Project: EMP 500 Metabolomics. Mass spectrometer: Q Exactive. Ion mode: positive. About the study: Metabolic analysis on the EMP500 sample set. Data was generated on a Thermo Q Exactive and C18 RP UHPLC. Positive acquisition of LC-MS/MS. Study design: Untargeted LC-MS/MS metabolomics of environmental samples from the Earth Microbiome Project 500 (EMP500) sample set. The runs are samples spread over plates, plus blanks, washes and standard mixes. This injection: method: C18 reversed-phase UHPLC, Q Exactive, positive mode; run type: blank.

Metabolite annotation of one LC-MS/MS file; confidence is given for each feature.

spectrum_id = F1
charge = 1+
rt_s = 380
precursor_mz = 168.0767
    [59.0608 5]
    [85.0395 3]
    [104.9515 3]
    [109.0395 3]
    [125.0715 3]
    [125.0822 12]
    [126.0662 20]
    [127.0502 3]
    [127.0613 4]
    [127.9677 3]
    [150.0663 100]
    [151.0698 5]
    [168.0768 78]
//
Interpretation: C7H10N3O2+; most likely C7H9N3O2 as [M+H]+. No structure assigned. Estimated probability 0.97.
Chance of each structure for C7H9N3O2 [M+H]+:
- N-(6-methoxypyrimidin-4-yl)acetamide, COc1cc(NC(C)=O)ncn1 0.06
- CC(=O)c1c(N)nc(C)[nH]c1=O (in silico) 0.04
- N-(2-methyl-6-oxo-1H-pyrimidin-4-yl)acetamide, CC(=O)Nc1cc(=O)[nH]c(C)n1 (in silico) 0.03
- not listed 0.87

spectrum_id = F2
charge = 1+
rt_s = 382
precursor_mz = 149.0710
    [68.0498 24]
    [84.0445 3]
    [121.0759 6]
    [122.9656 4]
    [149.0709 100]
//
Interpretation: Composition C8H9N2O+; not identified further. Estimated probability 0.98.

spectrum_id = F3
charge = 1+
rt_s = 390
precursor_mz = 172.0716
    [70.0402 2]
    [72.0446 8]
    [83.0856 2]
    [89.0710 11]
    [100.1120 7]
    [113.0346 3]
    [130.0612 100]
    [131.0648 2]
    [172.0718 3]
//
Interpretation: C6H10N3O3+; most likely C6H9N3O3 as [M+H]+. No structure assigned. Estimated probability 0.91.
Chance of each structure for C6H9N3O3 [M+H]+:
- 1-[2-(nitromethylidene)imidazolidin-1-yl]ethanone, CC(=O)N1CCNC1=C[N+](=O)[O-] 0.11
- not listed 0.89

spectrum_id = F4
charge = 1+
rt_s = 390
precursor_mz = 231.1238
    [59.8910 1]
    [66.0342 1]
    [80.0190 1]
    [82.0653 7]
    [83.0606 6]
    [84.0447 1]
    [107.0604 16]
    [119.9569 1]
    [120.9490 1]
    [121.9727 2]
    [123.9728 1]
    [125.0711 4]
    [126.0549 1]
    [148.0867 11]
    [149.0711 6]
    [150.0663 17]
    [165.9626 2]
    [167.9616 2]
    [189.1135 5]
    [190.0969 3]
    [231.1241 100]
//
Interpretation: C12H15N4O+; most likely C12H14N4O as [M+H]+. No structure assigned. Estimated probability 0.95.
Chance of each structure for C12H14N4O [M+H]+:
- Cc1cc(-n2c(C)nc(C)cc2=O)nc(C)n1 (in silico) 0.06
- Cc1cc(N2N=C(C3CC3)CC2=O)nc(C)n1 0.04
- not listed 0.90

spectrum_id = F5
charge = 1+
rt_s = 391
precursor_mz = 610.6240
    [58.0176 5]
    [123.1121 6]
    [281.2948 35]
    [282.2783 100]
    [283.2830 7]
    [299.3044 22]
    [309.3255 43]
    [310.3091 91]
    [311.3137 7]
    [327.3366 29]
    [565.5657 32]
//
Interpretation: Composition C38H80N3O2+; not identified further. This ion alone may not settle the call. Estimated probability 0.96.

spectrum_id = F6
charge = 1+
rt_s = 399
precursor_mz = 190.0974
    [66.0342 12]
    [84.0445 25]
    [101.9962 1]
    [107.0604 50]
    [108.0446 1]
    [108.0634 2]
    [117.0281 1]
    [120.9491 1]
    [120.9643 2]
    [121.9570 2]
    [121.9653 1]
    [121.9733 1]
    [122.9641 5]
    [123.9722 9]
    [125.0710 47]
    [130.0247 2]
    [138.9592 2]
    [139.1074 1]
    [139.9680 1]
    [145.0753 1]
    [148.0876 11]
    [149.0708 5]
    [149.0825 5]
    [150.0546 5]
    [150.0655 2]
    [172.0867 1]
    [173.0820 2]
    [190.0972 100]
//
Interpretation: Peaks explained: 149.0708 C8H9N2O+, 148.0876 C8H10N3+, 125.0710 C6H9N2O+, 107.0604 C6H7N2+, 84.0445 C4H6NO+, 66.0342 C4H4N+. C10H12N3O+; most likely C10H11N3O as [M+H]+. No structure assigned. Estimated probability 0.92.
Chance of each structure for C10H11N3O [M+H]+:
- Cc1cc(C)n2c(=O)cc(C)nc2n1 (in silico) 0.20
- not listed 0.80

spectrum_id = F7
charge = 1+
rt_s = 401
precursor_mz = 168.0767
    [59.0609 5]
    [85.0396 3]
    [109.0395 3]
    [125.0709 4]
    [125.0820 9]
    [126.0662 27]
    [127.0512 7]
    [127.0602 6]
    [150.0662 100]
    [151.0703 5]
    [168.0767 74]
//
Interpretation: C7H10N3O2+; most likely C7H9N3O2 as [M+H]+. No structure assigned. Estimated probability 0.97.
Chance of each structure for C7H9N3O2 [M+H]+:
- N-(6-methoxypyrimidin-4-yl)acetamide, COc1cc(NC(C)=O)ncn1 0.06
- CC(=O)c1c(N)nc(C)[nH]c1=O (in silico) 0.04
- N-(2-methyl-6-oxo-1H-pyrimidin-4-yl)acetamide, CC(=O)Nc1cc(=O)[nH]c(C)n1 (in silico) 0.03
- not listed 0.87

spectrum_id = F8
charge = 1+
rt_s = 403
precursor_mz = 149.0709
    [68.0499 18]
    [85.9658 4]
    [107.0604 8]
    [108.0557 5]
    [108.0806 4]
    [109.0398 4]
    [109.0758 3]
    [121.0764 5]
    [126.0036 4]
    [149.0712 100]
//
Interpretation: Composition C8H9N2O+; not identified further. Estimated probability 1.00.

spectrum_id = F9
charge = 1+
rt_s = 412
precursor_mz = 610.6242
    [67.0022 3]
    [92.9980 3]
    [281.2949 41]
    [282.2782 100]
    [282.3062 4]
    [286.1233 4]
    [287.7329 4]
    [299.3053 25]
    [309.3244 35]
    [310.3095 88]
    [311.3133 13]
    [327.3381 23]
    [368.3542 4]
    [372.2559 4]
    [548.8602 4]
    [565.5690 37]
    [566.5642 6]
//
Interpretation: Composition C38H80N3O2+; not identified further. This ion alone may not settle the call. Estimated probability 0.94.

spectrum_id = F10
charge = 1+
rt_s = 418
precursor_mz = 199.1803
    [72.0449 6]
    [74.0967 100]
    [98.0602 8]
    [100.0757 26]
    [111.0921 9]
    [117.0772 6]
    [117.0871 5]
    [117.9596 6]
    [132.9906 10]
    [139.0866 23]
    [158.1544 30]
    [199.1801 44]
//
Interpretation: Composition C11H23N2O+; not identified further. Estimated probability 0.98.

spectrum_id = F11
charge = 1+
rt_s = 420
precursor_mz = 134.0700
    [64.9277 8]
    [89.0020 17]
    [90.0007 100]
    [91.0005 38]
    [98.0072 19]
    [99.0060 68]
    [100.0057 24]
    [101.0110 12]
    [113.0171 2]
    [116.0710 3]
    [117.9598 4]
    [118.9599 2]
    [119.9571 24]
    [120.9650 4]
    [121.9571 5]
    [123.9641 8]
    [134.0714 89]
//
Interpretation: Unknown.

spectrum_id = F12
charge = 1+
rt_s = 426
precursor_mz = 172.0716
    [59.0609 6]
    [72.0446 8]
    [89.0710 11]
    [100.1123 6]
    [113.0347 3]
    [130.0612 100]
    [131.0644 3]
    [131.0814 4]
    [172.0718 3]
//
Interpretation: C6H10N3O3+; most likely C6H9N3O3 as [M+H]+. No structure assigned. Estimated probability 0.98.
Chance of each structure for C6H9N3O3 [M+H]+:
- CC(=O)NC1CNC(=O)NC1=O (in silico) 0.09
- N-(4-methyl-2,5-dioxoimidazolidin-4-yl)acetamide, CC(=O)NC1(C)NC(=O)NC1=O 0.08
- N-[(2,5-dioxoimidazolidin-4-yl)methyl]acetamide, CC(=O)NCC1NC(=O)NC1=O 0.07
- N-(3-methyl-2,5-dioxoimidazolidin-4-yl)acetamide, CC(=O)NC1C(=O)NC(=O)N1C 0.05
- not listed 0.71

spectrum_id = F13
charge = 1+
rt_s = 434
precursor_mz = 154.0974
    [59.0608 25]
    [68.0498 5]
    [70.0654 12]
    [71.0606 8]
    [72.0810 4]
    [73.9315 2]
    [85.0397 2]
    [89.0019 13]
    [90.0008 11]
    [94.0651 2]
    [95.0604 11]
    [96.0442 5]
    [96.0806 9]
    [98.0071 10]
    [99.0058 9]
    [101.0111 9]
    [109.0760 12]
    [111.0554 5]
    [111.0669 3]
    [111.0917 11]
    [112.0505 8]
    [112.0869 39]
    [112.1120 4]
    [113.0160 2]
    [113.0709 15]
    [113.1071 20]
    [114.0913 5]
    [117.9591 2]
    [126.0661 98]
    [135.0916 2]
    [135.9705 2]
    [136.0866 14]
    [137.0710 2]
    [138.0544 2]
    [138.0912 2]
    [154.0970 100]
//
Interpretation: C7H12N3O+; most likely C7H11N3O as [M+H]+. No structure assigned. Estimated probability 0.85.
Chance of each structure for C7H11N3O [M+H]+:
- N-Acetylhistamine, CC(=O)NCCc1c[nH]cn1 0.34
- not listed 0.66

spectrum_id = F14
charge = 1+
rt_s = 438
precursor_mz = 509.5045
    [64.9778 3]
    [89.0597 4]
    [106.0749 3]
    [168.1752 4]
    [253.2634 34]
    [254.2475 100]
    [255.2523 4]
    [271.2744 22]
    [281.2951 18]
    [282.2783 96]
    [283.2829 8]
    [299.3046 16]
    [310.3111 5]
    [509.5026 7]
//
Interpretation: C32H65N2O2+; most likely C32H64N2O2 as [M+H]+. No structure assigned. Estimated probability 0.93.
Chance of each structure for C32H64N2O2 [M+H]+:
- N-[2-(tetradecanoylamino)ethyl]hexadecanamide, CCCCCCCCCCCCCCCC(=O)NCCNC(=O)CCCCCCCCCCCCC 0.50
- not listed 0.50

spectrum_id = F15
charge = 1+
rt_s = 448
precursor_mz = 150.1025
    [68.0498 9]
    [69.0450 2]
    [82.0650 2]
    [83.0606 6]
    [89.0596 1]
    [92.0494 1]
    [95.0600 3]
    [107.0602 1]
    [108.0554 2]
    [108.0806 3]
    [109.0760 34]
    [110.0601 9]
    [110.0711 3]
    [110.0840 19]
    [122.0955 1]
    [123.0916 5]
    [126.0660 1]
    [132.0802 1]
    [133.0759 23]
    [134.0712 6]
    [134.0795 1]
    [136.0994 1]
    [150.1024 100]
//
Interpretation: Peaks explained: 133.0759 C8H9N2+, 109.0760 C6H9N2+, 68.0498 C4H6N+. Composition C8H12N3+; not identified further. Estimated probability 1.00.

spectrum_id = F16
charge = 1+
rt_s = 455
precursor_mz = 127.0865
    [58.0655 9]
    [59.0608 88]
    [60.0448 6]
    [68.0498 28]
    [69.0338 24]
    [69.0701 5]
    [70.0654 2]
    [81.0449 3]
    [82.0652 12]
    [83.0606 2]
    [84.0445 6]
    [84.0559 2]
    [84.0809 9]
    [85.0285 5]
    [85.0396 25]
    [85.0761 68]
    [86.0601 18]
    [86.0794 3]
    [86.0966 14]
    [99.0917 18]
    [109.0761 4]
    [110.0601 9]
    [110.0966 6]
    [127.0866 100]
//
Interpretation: C6H11N2O+; most likely C6H10N2O as [M+H]+. No structure assigned. Estimated probability 0.92.
Chance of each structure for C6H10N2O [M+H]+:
- 2,4-dimethyl-4,5-dihydro-1H-pyrimidin-6-one, CC1=NC(C)CC(=O)N1 0.45
- 2-methyl-1,4,5,6-tetrahydro-1,3-diazepin-7-one, CC1=NCCCC(=O)N1 0.06
- not listed 0.49

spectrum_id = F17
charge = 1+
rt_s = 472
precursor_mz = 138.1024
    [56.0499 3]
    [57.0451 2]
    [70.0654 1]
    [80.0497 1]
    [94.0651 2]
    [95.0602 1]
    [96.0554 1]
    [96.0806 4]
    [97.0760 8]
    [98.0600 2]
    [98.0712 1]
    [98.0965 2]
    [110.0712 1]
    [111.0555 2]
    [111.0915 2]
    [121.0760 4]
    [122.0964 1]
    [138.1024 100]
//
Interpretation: Composition C7H12N3+; not identified further. Estimated probability 1.00.

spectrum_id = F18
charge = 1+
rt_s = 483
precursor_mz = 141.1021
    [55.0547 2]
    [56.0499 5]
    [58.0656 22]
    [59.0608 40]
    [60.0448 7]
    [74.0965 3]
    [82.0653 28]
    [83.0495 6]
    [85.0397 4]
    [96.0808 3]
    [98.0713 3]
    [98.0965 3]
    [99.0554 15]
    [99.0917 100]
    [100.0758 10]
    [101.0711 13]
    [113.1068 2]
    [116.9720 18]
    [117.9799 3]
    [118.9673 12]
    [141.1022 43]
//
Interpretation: Peaks explained: 101.0711 C4H9N2O+, 99.0917 C5H11N2+, 99.0554 C4H7N2O+, 82.0653 C5H8N+, 59.0608 C2H7N2+, 58.0656 C3H8N+. Composition C7H13N2O+; not identified further. Estimated probability 1.00.
